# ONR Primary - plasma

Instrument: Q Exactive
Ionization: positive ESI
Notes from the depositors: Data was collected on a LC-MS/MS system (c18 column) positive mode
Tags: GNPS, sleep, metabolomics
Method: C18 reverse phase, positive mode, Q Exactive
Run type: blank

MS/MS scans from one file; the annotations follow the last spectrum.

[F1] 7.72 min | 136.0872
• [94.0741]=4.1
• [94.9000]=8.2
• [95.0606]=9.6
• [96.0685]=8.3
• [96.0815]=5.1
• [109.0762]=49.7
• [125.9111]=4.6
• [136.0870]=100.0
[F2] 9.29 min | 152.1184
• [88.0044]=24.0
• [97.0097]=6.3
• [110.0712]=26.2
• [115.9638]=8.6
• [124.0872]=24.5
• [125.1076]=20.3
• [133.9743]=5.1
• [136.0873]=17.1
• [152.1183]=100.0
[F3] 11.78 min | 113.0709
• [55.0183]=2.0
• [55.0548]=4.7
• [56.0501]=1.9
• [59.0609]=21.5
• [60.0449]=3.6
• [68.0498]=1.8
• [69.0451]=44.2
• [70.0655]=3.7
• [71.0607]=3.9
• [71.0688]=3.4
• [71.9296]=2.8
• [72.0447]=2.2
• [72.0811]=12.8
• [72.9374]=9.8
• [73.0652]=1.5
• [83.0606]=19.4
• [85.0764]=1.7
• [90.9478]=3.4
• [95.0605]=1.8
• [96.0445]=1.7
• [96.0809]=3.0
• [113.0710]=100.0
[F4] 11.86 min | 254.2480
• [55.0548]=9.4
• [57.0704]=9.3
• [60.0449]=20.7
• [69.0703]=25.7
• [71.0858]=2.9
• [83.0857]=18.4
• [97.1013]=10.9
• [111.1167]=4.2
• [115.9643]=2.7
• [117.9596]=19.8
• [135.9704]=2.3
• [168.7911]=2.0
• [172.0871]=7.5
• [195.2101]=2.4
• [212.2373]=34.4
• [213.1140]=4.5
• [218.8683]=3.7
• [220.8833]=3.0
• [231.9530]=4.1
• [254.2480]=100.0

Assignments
F1 (136.0872): Composition C7H10N3+; not identified further.
Peak assignments: 136.0870: C7H10N3+ precursor; 109.0762: C6H9N2+ (HCN lost); 96.0815: C6H10N+ (CN2 lost); 95.0606: C5H7N2+ (C2H3N lost)
F2 (152.1184): Ion C8H14N3+, likely [M+H]+ of C8H13N3; structure open.
Peak assignments: 152.1183: C8H14N3+ precursor; 136.0873: C7H10N3+ (CH4 lost); 125.1076: C7H13N2+ (HCN lost); 124.0872: C6H10N3+ (C2H4 lost); 110.0712: C5H8N3+ (C3H6 lost)
F3 (113.0709): Ion C5H9N2O+, likely [M+H]+ of C5H8N2O; structure open.
Ranked candidates for C5H8N2O [M+H]+: 0.18 OCCn1ccnc1; 0.82 none of these
Peak assignments: 113.0710: C5H9N2O+ precursor; 95.0605: C5H7N2+ (H2O lost); 83.0606: C4H7N2+ (CH2O lost); 72.0447: C3H6NO+ (C2H3N lost); 71.0607: C3H7N2+ (C2H2O lost); 70.0655: C4H8N+ (HNCO lost); 69.0451: C3H5N2+ (C2H4O lost); 68.0498: C4H6N+ (CH3NO lost); 60.0449: C2H6NO+ (C3H3N lost); 59.0609: C2H7N2+ (C3H2O lost); 56.0501: C3H6N+ (C2H3NO lost); 55.0548: C4H7+ (CH2N2O lost); 55.0183: C3H3O+ (C2H6N2 lost)
F4 (254.2480): Composition C16H32NO+; not identified further.
Peak assignments: 254.2480: C16H32NO+ precursor; 212.2373: C14H30N+ (C2H2O lost); 195.2101: C14H27+ (C2H5NO lost); 111.1167: C8H15+ (C8H17NO lost); 97.1013: C7H13+ (C9H19NO lost); 83.0857: C6H11+ (C10H21NO lost); 71.0858: C5H11+ (C11H21NO lost); 69.0703: C5H9+ (C11H23NO lost); 60.0449: C2H6NO+ (C14H26 lost); 57.0704: C4H9+ (C12H23NO lost); 55.0548: C4H7+ (C12H25NO lost)
